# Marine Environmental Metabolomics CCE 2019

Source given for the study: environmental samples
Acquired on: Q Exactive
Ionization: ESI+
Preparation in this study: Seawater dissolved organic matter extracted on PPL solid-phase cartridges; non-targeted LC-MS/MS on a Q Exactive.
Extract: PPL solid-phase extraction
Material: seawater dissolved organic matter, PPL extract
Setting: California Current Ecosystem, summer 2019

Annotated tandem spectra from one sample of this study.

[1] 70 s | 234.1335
167.070   100% C9H11O3+ (CH9NO2 lost)
100.076   69% C5H10NO+ (C5H10O4 lost)
202.107   61% C9H16NO4+ (CH4O lost)
99.045   53% C5H7O2+ (C5H13NO3 lost)
184.097   49% C9H14NO3+ (CH6O2 lost)
125.060   40% C7H9O2+ (C3H11NO3 lost)
83.050   32% C5H7O+ (C5H13NO4 lost)
118.087   31% C5H12NO2+ (C5H8O3 lost)
166.086   27% C9H12NO2+ (CH8O3 lost)
142.086   23% C7H12NO2+ (C3H8O3 lost)
ID: Likely formula C10H19NO5 ([M+H]+, ion C10H20NO5+). Class: Organooxygen compounds. Estimated probability 0.94.

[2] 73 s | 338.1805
306.155   100% C13H24NO7+ (CH4O lost)
160.097   97% C7H14NO3+ (C7H14O5 lost)
130.086   79% C6H12NO2+
320.119   52%
98.060   42% C5H8NO+
118.086   37% C5H12NO2+
321.108   34%
116.071   25% C5H10NO2+
292.123   23%
112.076   21% C6H10NO+
ID: Likely formula C14H27NO8 ([M+H]+, ion C14H28NO8+). Class: Organooxygen compounds. Estimated probability 0.94.

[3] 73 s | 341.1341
341.136   100% C15H21N2O7+ (precursor)
323.124   52% C15H19N2O6+ (H2O lost)
324.108   28% C15H18NO7+ (NH3 lost)
306.099   23% C15H16NO6+ (H2O + NH3 lost)
323.087   23%
305.112   20%
277.116   15%
111.045   15% C6H7O2+
278.104   14% C14H16NO5+ (CH5NO2 lost)
203.071   13% C12H11O3+ (C3H10N2O4 lost)
ID: Likely formula C15H20N2O7 ([M+H]+, ion C15H21N2O7+). Class: Carboxylic acids and derivatives. Estimated probability 0.85.

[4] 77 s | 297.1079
297.108   100% C13H17N2O6+ (precursor)
279.098   51% C13H15N2O5+ (H2O lost)
279.134   41%
251.103   25% C12H15N2O4+ (CH2O2 lost)
261.088   19% C13H13N2O4+ (2 H2O lost)
280.120   14%
280.082   12% C13H14NO6+ (NH3 lost)
191.107   12% C12H15O2+ (CH2N2O4 lost)
261.122   12%
135.081   11% C9H11O+ (C4H6N2O5 lost)
ID: Ion formula C13H17N2O6+; adduct and structure open. Estimated probability 0.99.

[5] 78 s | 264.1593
264.160   100% C15H22NO3+ (precursor)
126.055   13% C6H8NO2+ (C9H14O lost)
232.117   7%
111.045   6% C6H7O2+ (C9H15NO lost)
246.113   6%
84.045   6% C4H6NO+ (C11H16O2 lost)
144.066   6% C6H10NO3+ (C9H12 lost)
214.107   4%
83.050   4% C5H7O+ (C10H15NO2 lost)
128.071   4% C6H10NO2+ (C9H12O lost)
ID: Ion formula C15H22NO3+; adduct and structure open. Estimated probability 0.97.

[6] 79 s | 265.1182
265.120   100% C13H17N2O4+ (precursor)
247.108   37% C13H15N2O3+ (H2O lost)
170.081   34% C8H12NO3+ (C5H5NO lost)
188.092   18% C8H14NO4+ (C5H3N lost)
128.071   13% C6H10NO2+ (C7H7NO2 lost)
111.044   9% C6H7O2+ (C7H10N2O2 lost)
126.055   5% C6H8NO2+ (C7H9NO2 lost)
110.061   5% C6H8NO+ (C7H9NO3 lost)
145.101   4% C11H13+ (C2H4N2O4 lost)
219.139   4%
ID: Ion formula C13H17N2O4+; adduct and structure open. Estimated probability 1.00.

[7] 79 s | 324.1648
292.139   100% C12H22NO7+ (CH4O lost)
130.086   86% C6H12NO2+ (C7H14O6 lost)
87.045   36% C4H7O2+
98.061   20% C5H8NO+
307.129   14%
306.095   14%
274.129   13% C12H20NO6+ (CH6O2 lost)
260.114   12% C11H18NO6+ (C2H8O2 lost)
127.039   11% C6H7O3+ (C7H19NO5 lost)
84.045   10% C4H6NO+
ID: Likely formula C13H25NO8 ([M+H]+, ion C13H26NO8+). Class: Organooxygen compounds. Estimated probability 0.96.

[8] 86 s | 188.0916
128.071   100% C6H10NO2+ (C2H4O2 lost)
111.044   35% C6H7O2+ (C2H7NO2 lost)
146.081   31% C6H12NO3+ (C2H2O lost)
170.081   21% C8H12NO3+ (H2O lost)
114.055   21% C5H8NO2+ (C3H6O2 lost)
84.045   21% C4H6NO+ (C4H8O3 lost)
156.066   15% C7H10NO3+ (CH4O lost)
83.050   14% C5H7O+ (C3H7NO3 lost)
126.055   12% C6H8NO2+ (C2H6O2 lost)
86.061   11% C4H8NO+ (C4H6O3 lost)
ID: Ion formula C8H14NO4+; adduct and structure open. Class: Organooxygen compounds. May be an in-source fragment. Estimated probability 1.00.

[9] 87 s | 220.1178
170.081   100% C8H12NO3+ (CH6O2 lost)
128.071   91% C6H10NO2+ (C3H8O3 lost)
111.044   50% C6H7O2+ (C3H11NO3 lost)
126.055   25% C6H8NO2+ (C3H10O3 lost)
84.045   17% C4H6NO+ (C5H12O4 lost)
83.050   17% C5H7O+ (C4H11NO4 lost)
188.092   16% C8H14NO4+ (CH4O lost)
110.060   14% C6H8NO+ (C3H10O4 lost)
132.102   11% C6H14NO2+ (C3H4O3 lost)
82.066   10% C5H8N+ (C4H10O5 lost)
ID: Ion formula C9H18NO5+; adduct and structure open. Class: Organooxygen compounds. Estimated probability 1.00.

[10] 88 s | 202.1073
84.045   100% C4H6NO+ (C5H10O3 lost)
75.045   50% C3H7O2+ (C6H9NO2 lost)
99.045   50% C5H7O2+ (C4H9NO2 lost)
202.107   49% C9H16NO4+ (precursor)
142.086   44% C7H12NO2+ (C2H4O2 lost)
83.050   35% C5H7O+ (C4H9NO3 lost)
111.044   33% C6H7O2+ (C3H9NO2 lost)
125.060   30% C7H9O2+ (C2H7NO2 lost)
128.071   28% C6H10NO2+ (C3H6O2 lost)
126.055   27% C6H8NO2+ (C3H8O2 lost)
ID: Ion formula C9H16NO4+; adduct and structure open. Estimated probability 1.00.

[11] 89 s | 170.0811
128.071   100% C6H10NO2+ (C2H2O lost)
111.044   75% C6H7O2+ (C2H5NO lost)
83.050   48% C5H7O+ (C3H5NO2 lost)
110.060   37% C6H8NO+ (C2H4O2 lost)
84.045   26% C4H6NO+ (C4H6O2 lost)
82.066   24% C5H8N+ (C3H4O3 lost)
170.081   23% C8H12NO3+ (precursor)
152.070   22% C8H10NO2+ (H2O lost)
124.076   16% C7H10NO+ (CH2O2 lost)
86.061   14% C4H8NO+ (C4H4O2 lost)
ID: Ion formula C8H12NO3+; adduct and structure open. May be an in-source fragment. Estimated probability 1.00.

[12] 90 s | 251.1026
251.103   100% C12H15N2O4+ (precursor)
233.093   19% C12H13N2O3+ (H2O lost)
161.107   14% C10H13N2+ (C2H2O4 lost)
189.103   9% C11H13N2O+ (CH2O3 lost)
188.092   6%
174.076   6% C7H12NO4+ (C5H3N lost)
156.066   5% C7H10NO3+ (C5H5NO lost)
233.129   4%
146.082   4% C6H12NO3+ (C6H3NO lost)
142.050   4% C6H8NO3+ (C6H7NO lost)
ID: Ion formula C12H15N2O4+; adduct and structure open. Estimated probability 0.99.

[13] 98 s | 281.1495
281.151   100% C14H21N2O4+ (precursor)
263.139   22% C14H19N2O3+ (H2O lost)
245.130   16% C14H17N2O2+ (2 H2O lost)
263.104   15%
264.087   5%
219.114   5% C12H15N2O2+ (C2H6O2 lost)
235.109   4% C12H15N2O3+ (C2H6O lost)
133.102   4% C10H13+ (C4H8N2O4 lost)
147.117   4% C11H15+ (C3H6N2O4 lost)
175.076   4% C11H11O2+ (C3H10N2O2 lost)
ID: Ion formula C14H21N2O4+; adduct and structure open. Estimated probability 0.95.

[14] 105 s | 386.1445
155.034   100% C7H7O4+
351.110   66% C17H19O8+ (H2O + NH3 lost)
369.122   50%
333.098   44% C17H17O7+ (2 H2O + NH3 lost)
305.102   33% C16H17O6+ (CH7NO3 lost)
173.044   32% C7H9O5+
85.029   30% C4H5O2+
287.092   29% C16H15O5+ (CH9NO4 lost)
111.044   28% C6H7O2+
351.070   26%
ID: Likely formula C17H20O9 ([M+NH4]+, ion C17H24NO9+). Estimated probability 0.95.

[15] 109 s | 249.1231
249.124   100% C13H17N2O3+ (precursor)
187.123   29% C12H15N2+ (CH2O3 lost)
231.114   24% C13H15N2O2+ (H2O lost)
158.097   9% C11H12N+ (C2H5NO3 lost)
172.100   7% C11H12N2+•
202.087   6% C12H12NO2+ (CH5NO lost)
127.039   6% C6H7O3+ (C7H10N2 lost)
144.081   6% C10H10N+ (C3H7NO3 lost)
231.076   5%
105.070   4% C8H9+ (C5H8N2O3 lost)
ID: Best ion formula, uncertain: C13H17N2O3+. Estimated probability 0.81.

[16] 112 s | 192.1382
192.138   100% C12H18NO+ (precursor)
133.065   63% C9H9O+ (C3H9N lost)
105.070   22% C8H9+ (C4H9NO lost)
174.091   3%
99.044   2%
164.107   2%
164.071   2%
146.060   2%
119.049   1%
150.092   1%
ID: Ion formula C12H18NO+; adduct and structure open. Estimated probability 1.00.
Candidates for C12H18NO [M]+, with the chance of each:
- trimethyl-[2-(4-methylphenyl)-2-oxoethyl]azanium, Cc1ccc(C(=O)C[N+](C)(C)C)cc1 0.25
- something else 0.75

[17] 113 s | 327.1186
327.118   100% C14H19N2O7+ (precursor)
309.108   46% C14H17N2O6+ (H2O lost)
309.145   29%
310.093   25% C14H16NO7+ (NH3 lost)
310.131   21%
292.083   18% C14H14NO6+ (H2O + NH3 lost)
291.093   17%
189.092   16% C12H13O2+ (C2H6N2O5 lost)
281.112   16%
175.076   15% C11H11O2+ (C3H8N2O5 lost)
ID: Ion formula C14H19N2O7+; adduct and structure open. Estimated probability 0.95.

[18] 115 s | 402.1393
367.103   100% C17H19O9+ (H2O + NH3 lost)
349.092   75% C17H17O8+ (2 H2O + NH3 lost)
321.097   73% C16H17O7+ (CH7NO3 lost)
303.086   47% C16H15O6+ (CH9NO4 lost)
339.107   44% C16H19O8+ (CH5NO2 lost)
385.112   40%
275.092   33% C15H15O5+ (C2H9NO5 lost)
349.129   33%
331.081   29%
257.081   29% C15H13O4+ (C2H11NO6 lost)
ID: Likely formula C17H20O10 ([M+NH4]+, ion C17H24NO10+). Estimated probability 0.97.

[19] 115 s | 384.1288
367.102   100% C17H19O9+ (NH3 lost)
349.091   82% C17H17O8+ (H2O + NH3 lost)
252.072   77% C8H14NO8+ (C9H8O lost)
366.116   77%
349.133   60%
366.163   58%
161.045   49% C6H9O5+
367.145   46%
303.089   41% C16H15O6+ (CH7NO3 lost)
321.101   38%
ID: Best ion formula, uncertain: C17H22NO9+. Estimated probability 0.84.

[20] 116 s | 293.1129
293.114   100% C14H17N2O5+ (precursor)
275.102   42% C14H15N2O4+ (H2O lost)
275.138   23%
265.082   20% C12H13N2O5+ (C2H4 lost)
247.107   10%
257.093   9% C14H13N2O3+ (2 H2O lost)
249.123   7% C13H17N2O3+ (CO2 lost)
159.117   7% C12H15+ (C2H2N2O5 lost)
159.080   7% C11H11O+ (C3H6N2O4 lost)
136.076   7% C8H10NO+ (C6H7NO4 lost)
ID: Ion formula C14H17N2O5+; adduct and structure open. Estimated probability 0.99.
